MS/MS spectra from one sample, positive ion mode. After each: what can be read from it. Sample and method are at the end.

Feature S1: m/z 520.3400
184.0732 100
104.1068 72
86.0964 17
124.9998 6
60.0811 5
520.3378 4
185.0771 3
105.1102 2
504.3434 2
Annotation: Level 3: LPC 18:2 | C26H50NO7P | [M+H]+. Elutes at 322 s.
Annotated peaks: 60.0811 C3H10N+; 86.0964 C5H12N+; 104.1068 C5H14NO+; 124.9998 C2H6O4P+; 184.0732 C5H15NO4P+; 520.3378 precursor

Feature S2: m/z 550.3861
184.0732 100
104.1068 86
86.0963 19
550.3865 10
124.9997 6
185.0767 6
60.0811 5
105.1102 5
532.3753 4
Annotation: LPC 20:1, C28H56NO7P, [M+H]+; lysophosphatidylcholine by its class-specific fragments. Elutes at 323 s.
Annotated peaks: 60.0811 C3H10N+; 86.0963 C5H12N+; 104.1068 C5H14NO+; 124.9997 C2H6O4P+; 184.0732 C5H15NO4P+; 550.3865 precursor

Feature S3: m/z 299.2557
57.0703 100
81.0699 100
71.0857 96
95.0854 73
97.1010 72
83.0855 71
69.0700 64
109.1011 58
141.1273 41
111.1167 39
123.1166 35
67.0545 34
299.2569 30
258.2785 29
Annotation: Likely formula C18H34O3 ([M+H]+, ion C18H35O3+). Likely class: Fatty Acyls. Elutes at 324 s.
Annotated peaks: 57.0703 C4H9+; 67.0545 C5H7+; 69.0700 C5H9+; 71.0857 C5H11+; 81.0699 C6H9+; 83.0855 C6H11+; 95.0854 C7H11+; 97.1010 C7H13+; 109.1011 C8H13+; 111.1167 C8H15+; 123.1166 C9H15+; 141.1273 C9H17O+; 299.2569 precursor
Possible structures for C18H34O3 [M+H]+ (probability): 9-Oxooctadecanoic acid, CCCCCCCCCC(=O)CCCCCCCC(=O)O (46%); 10-Oxooctadecanoic acid, CCCCCCCCC(=O)CCCCCCCCC(=O)O (5%); FA 18:1+1O, CCCCCCCCC1OC1CCCCCCCC(=O)O (4%); none of these (45%)

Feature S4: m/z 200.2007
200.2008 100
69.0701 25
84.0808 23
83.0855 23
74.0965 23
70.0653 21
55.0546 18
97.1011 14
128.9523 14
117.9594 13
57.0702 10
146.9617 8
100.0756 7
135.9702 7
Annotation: Likely formula C12H25NO ([M+H]+, ion C12H26NO+). Elutes at 325 s.
Annotated peaks: 55.0546 C4H7+; 57.0702 C4H9+; 69.0701 C5H9+; 70.0653 C4H8N+; 74.0965 C4H12N+; 83.0855 C6H11+; 84.0808 C5H10N+; 97.1011 C7H13+; 100.0756 C5H10NO+; 200.2008 precursor

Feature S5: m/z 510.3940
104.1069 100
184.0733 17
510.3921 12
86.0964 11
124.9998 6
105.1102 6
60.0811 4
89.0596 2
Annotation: LPC O-18:0, C26H56NO6P, [M+H]+ (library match). Belongs to ether lysophosphatidylcholine. Elutes at 326 s.
Annotated peaks: 60.0811 C3H10N+; 86.0964 C5H12N+; 104.1069 C5H14NO+; 124.9998 C2H6O4P+; 184.0733 C5H15NO4P+; 510.3921 precursor

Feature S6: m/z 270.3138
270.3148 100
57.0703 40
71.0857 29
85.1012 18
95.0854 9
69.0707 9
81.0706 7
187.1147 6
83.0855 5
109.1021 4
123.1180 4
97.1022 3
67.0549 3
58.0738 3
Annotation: Ion formula C18H40N+; adduct and structure open. Likely class: Organonitrogen compounds. Elutes at 328 s.
Annotated peaks: 57.0703 C4H9+; 69.0707 C5H9+; 71.0857 C5H11+; 83.0855 C6H11+; 85.1012 C6H13+; 270.3148 precursor

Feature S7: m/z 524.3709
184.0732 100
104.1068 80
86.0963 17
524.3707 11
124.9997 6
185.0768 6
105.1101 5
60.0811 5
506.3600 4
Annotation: Fragments are those of a lysophosphatidylcholine. Mass fits LPC 18:0, C26H54NO7P, as [M+H]+. Branching and the place of the chain on the backbone are not determined. Elutes at 328 s.
Annotated peaks: 60.0811 C3H10N+; 86.0963 C5H12N+; 104.1068 C5H14NO+; 124.9997 C2H6O4P+; 184.0732 C5H15NO4P+; 506.3600 C26H53NO6P+ loss of H2O; 524.3707 precursor

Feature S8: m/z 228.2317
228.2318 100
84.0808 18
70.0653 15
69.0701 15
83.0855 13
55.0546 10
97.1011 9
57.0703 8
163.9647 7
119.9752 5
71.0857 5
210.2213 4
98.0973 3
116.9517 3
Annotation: Likely formula C14H29NO ([M+H]+, ion C14H30NO+). Elutes at 337 s.
Annotated peaks: 55.0546 C4H7+; 57.0703 C4H9+; 69.0701 C5H9+; 70.0653 C4H8N+; 71.0857 C5H11+; 83.0855 C6H11+; 84.0808 C5H10N+; 97.1011 C7H13+; 98.0973 C6H12N+; 210.2213 C14H28N+ loss of H2O; 228.2318 precursor

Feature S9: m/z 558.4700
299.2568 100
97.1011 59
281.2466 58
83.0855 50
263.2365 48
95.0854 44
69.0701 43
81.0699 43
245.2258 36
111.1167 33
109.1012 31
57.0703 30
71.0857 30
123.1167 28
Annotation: Likely formula C32H60O6 ([M+NH4]+, ion C32H64NO6+). Likely class: Fatty Acyls. Elutes at 343 s.
Annotated peaks: 57.0703 C4H9+; 69.0701 C5H9+; 71.0857 C5H11+; 81.0699 C6H9+; 83.0855 C6H11+; 95.0854 C7H11+; 97.1011 C7H13+; 109.1012 C8H13+; 111.1167 C8H15+; 123.1167 C9H15+; 245.2258 C18H29+; 263.2365 C18H31O+; 281.2466 C18H33O2+; 299.2568 C18H35O3+

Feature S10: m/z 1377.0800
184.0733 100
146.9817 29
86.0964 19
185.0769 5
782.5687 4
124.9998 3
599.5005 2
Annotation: No annotation. Elutes at 350 s.

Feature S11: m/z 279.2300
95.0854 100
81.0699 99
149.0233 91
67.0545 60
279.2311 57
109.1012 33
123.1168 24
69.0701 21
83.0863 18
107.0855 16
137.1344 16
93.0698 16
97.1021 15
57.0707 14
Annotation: Ion formula C18H31O2+; adduct and structure open. Elutes at 350 s.
Annotated peaks: 57.0707 C4H9+; 67.0545 C5H7+; 69.0701 C5H9+; 81.0699 C6H9+; 83.0863 C6H11+; 93.0698 C7H9+; 95.0854 C7H11+; 107.0855 C8H11+; 109.1012 C8H13+; 123.1168 C9H15+; 279.2311 precursor

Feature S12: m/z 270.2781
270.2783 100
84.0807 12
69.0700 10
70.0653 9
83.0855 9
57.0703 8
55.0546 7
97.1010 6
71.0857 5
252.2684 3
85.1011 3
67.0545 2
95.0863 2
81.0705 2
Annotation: Ion formula C17H36NO+; adduct and structure open. Elutes at 352 s.
Annotated peaks: 55.0546 C4H7+; 57.0703 C4H9+; 67.0545 C5H7+; 69.0700 C5H9+; 70.0653 C4H8N+; 71.0857 C5H11+; 81.0705 C6H9+; 83.0855 C6H11+; 84.0807 C5H10N+; 85.1011 C6H13+; 95.0863 C7H11+; 97.1010 C7H13+; 252.2684 C17H34N+ loss of H2O; 270.2783 precursor

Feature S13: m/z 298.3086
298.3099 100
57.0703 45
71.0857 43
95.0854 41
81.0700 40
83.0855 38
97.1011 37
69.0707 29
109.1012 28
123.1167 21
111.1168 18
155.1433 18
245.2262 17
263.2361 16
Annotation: Ion formula C19H40NO+; adduct and structure open. Elutes at 355 s.
Annotated peaks: 57.0703 C4H9+; 69.0707 C5H9+; 71.0857 C5H11+; 81.0700 C6H9+; 83.0855 C6H11+; 95.0854 C7H11+; 97.1011 C7H13+; 109.1012 C8H13+; 111.1168 C8H15+; 123.1167 C9H15+; 155.1433 C10H19O+; 298.3099 precursor

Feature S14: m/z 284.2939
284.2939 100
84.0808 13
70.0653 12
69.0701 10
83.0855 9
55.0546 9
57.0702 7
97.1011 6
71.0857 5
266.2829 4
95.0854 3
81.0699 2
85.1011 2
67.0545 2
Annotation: Likely formula C18H37NO ([M+H]+, ion C18H38NO+). Elutes at 357 s.
Annotated peaks: 55.0546 C4H7+; 57.0702 C4H9+; 67.0545 C5H7+; 69.0701 C5H9+; 70.0653 C4H8N+; 71.0857 C5H11+; 81.0699 C6H9+; 83.0855 C6H11+; 84.0808 C5H10N+; 85.1011 C6H13+; 95.0854 C7H11+; 97.1011 C7H13+; 266.2829 C18H36N+ loss of H2O; 284.2939 precursor
Possible structures for C18H37NO [M+H]+ (probability): N-octadecylidenehydroxylamine, CCCCCCCCCCCCCCCCCC=NO (18%); none of these (82%)

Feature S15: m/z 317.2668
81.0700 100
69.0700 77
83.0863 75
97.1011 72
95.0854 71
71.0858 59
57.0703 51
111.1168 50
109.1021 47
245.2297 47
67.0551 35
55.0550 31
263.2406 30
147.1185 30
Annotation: Level 3: C18H36O4 | [M+H]+ | 9,10-Dihydroxystearic acid or isomer | OC(CCCCCCCC)C(O)CCCCCCCC(=O)O The spectrum does not place double bonds or branches. Class: Fatty Acyls. Elutes at 358 s.
Annotated peaks: 55.0550 C4H7+; 57.0703 C4H9+; 67.0551 C5H7+; 69.0700 C5H9+; 71.0858 C5H11+; 81.0700 C6H9+; 83.0863 C6H11+; 95.0854 C7H11+; 97.1011 C7H13+

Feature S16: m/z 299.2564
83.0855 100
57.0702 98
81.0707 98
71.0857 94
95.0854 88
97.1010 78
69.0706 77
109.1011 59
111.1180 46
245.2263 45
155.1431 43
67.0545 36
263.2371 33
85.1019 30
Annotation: Ion formula C18H35O3+; adduct and structure open. Likely class: Fatty Acyls. Elutes at 359 s.
Annotated peaks: 57.0702 C4H9+; 67.0545 C5H7+; 69.0706 C5H9+; 71.0857 C5H11+; 81.0707 C6H9+; 83.0855 C6H11+; 85.1019 C6H13+; 95.0854 C7H11+; 97.1010 C7H13+; 109.1011 C8H13+; 155.1431 C10H19O+; 245.2263 C18H29+ loss of 3 H2O; 263.2371 C18H31O+ loss of 2 H2O

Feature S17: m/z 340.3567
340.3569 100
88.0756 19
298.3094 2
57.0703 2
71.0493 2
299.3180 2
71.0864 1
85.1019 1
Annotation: Likely formula C22H45NO ([M+H]+, ion C22H46NO+). Elutes at 363 s.
Annotated peaks: 57.0703 C4H9+; 71.0493 C4H7O+; 71.0864 C5H11+; 85.1019 C6H13+; 88.0756 C4H10NO+; 298.3094 C19H40NO+ loss of C3H6; 340.3569 precursor
Possible structures for C22H45NO [M+H]+ (probability): N-octadecylbutanamide, CCCCCCCCCCCCCCCCCCNC(=O)CCC (47%); 2-methyl-N-octadecylpropanamide, CCCCCCCCCCCCCCCCCCNC(=O)C(C)C (4%); none of these (49%)

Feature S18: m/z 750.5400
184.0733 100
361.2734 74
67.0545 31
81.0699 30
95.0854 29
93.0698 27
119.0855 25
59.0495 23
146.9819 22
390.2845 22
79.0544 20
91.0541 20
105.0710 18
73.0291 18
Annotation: Ion formula C43H77NO7P+; adduct and structure open. Likely class: Glycerophospholipids. Elutes at 364 s.
Annotated peaks: 59.0495 C3H7O+; 67.0545 C5H7+; 73.0291 C3H5O2+; 79.0544 C6H7+; 81.0699 C6H9+; 91.0541 C7H7+; 93.0698 C7H9+; 95.0854 C7H11+; 119.0855 C9H11+; 184.0733 C5H15NO4P+; 361.2734 C23H37O3+

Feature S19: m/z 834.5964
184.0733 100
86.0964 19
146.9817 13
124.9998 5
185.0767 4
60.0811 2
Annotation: [M+H]+ of PC 40:6, C48H84NO8P. Elutes at 369 s.
Annotated peaks: 86.0964 C5H12N+; 124.9998 C2H6O4P+; 184.0733 C5H15NO4P+

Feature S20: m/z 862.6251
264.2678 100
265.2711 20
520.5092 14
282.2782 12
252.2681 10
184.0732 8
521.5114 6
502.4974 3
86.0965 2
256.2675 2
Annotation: Hex2Cer 18:1;O2/16:0, C46H87NO13, [M+H]+ (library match). Class: dihexosylceramide. Elutes at 369 s.
Annotated peaks: 252.2681 C17H34N+; 264.2678 C18H34N+; 282.2782 C18H36NO+; 502.4974 C34H64NO+; 520.5092 C34H66NO2+

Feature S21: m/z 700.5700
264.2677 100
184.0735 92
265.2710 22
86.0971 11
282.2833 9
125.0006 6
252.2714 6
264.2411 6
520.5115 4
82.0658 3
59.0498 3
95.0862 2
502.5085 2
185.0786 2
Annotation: hexosylceramide; HexCer 18:1;O2/16:0; C40H77NO8; [M+H]+. Double-bond positions are not determined. Elutes at 379 s.
Annotated peaks: 264.2677 C18H34N+; 520.5115 C34H66NO2+

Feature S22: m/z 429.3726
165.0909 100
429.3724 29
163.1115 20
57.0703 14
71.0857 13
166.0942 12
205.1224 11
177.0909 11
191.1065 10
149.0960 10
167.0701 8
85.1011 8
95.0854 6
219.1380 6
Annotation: Ion formula C29H49O2+; adduct and structure open. Likely class: Prenol lipids. Elutes at 382 s.
Annotated peaks: 57.0703 C4H9+; 71.0857 C5H11+; 85.1011 C6H13+; 95.0854 C7H11+; 149.0960 C10H13O+; 163.1115 C11H15O+; 165.0909 C10H13O2+; 177.0909 C11H13O2+; 191.1065 C12H15O2+; 205.1224 C13H17O2+; 219.1380 C14H19O2+; 429.3724 precursor

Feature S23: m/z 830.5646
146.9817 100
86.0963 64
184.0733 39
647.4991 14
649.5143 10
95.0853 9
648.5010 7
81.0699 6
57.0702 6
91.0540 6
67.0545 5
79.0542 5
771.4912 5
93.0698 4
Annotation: Likely formula C46H82NO8P ([M+Na]+, ion C46H82NNaO8P+). Likely class: Glycerophospholipids. Elutes at 390 s.
Annotated peaks: 57.0702 C4H9+; 67.0545 C5H7+; 79.0542 C6H7+; 81.0699 C6H9+; 86.0963 C5H12N+; 91.0540 C7H7+; 93.0698 C7H9+; 95.0853 C7H11+; 146.9817 C2H5NaO4P+; 771.4912 C43H73NaO8P+ loss of C3H9N

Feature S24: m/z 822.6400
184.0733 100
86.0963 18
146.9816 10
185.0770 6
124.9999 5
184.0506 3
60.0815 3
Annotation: Likely formula C48H88NO7P ([M+H]+, ion C48H89NO7P+). Likely class: Glycerophospholipids. Elutes at 395 s.
Annotated peaks: 86.0963 C5H12N+; 124.9999 C2H6O4P+; 184.0733 C5H15NO4P+

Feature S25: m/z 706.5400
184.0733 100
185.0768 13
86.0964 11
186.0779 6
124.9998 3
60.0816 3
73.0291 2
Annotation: Level 3: PC 30:0 | C38H76NO8P | [M+H]+. Elutes at 404 s.
Annotated peaks: 86.0964 C5H12N+; 184.0733 C5H15NO4P+

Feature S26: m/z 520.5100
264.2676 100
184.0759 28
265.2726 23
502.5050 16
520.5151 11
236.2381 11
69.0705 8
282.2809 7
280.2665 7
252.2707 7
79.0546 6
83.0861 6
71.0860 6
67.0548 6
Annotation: Head-group and chain ions give ceramide: Cer 18:1;O2/16:0, C34H67NO3, [M+H-H2O]+. Elutes at 418 s.
Annotated peaks: 67.0548 C5H7+; 69.0705 C5H9+; 71.0860 C5H11+; 79.0546 C6H7+; 83.0861 C6H11+; 236.2381 C16H30N+; 264.2676 C18H34N+

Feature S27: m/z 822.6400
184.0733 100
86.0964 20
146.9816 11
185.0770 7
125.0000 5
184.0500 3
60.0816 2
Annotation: Likely formula C48H88NO7P ([M+H]+, ion C48H89NO7P+). Likely class: Glycerophospholipids. Elutes at 426 s.
Annotated peaks: 86.0964 C5H12N+; 125.0000 C2H6O4P+; 184.0733 C5H15NO4P+

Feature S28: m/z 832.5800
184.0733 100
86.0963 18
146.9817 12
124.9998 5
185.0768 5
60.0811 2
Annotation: Likely formula C48H82NO8P ([M+H]+, ion C48H83NO8P+). Likely class: Glycerophospholipids. Elutes at 433 s.
Annotated peaks: 86.0963 C5H12N+; 124.9998 C2H6O4P+; 184.0733 C5H15NO4P+

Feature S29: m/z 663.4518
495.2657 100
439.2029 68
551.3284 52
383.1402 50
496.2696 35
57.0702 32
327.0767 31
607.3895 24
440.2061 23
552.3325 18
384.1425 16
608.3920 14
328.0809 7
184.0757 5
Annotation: [M+H]+ of Tris(2,4-di-tert-butylphenyl)phosphate (C42H63O4P); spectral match. CC(C)(C)c1ccc(OP(=O)(Oc2ccc(C(C)(C)C)cc2C(C)(C)C)Oc2ccc(C(C)(C)C)cc2C(C)(C)C)c(C(C)(C)C)c1. Belongs to Organic acids and derivatives > Organic phosphoric acids and derivatives. Elutes at 436 s.
Annotated peaks: 327.0767 C18H16O4P+; 383.1402 C22H24O4P+; 439.2029 C26H32O4P+; 495.2657 C30H40O4P+; 551.3284 C34H48O4P+; 607.3895 C38H56O4P+ loss of C4H8

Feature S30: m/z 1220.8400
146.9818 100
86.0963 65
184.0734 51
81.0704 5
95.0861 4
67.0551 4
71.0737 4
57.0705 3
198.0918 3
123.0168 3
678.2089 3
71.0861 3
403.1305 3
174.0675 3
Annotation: Unknown. Elutes at 458 s.

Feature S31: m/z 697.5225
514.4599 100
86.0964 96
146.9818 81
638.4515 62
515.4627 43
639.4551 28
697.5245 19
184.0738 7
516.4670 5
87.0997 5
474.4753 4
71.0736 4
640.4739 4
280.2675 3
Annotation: [M+Na]+ of SM 32:1;O2, C37H75N2O6P. Elutes at 460 s.
Annotated peaks: 86.0964 C5H12N+; 146.9818 C2H5NaO4P+; 638.4515 C34H66NNaO6P+ loss of C3H9N; 697.5245 precursor

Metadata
Species: Homo sapiens
Instrument: Q Exactive
Preparation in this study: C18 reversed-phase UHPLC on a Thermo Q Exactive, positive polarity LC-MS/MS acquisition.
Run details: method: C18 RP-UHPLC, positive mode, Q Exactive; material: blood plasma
Dataset: ONR HumanStudy
Accession: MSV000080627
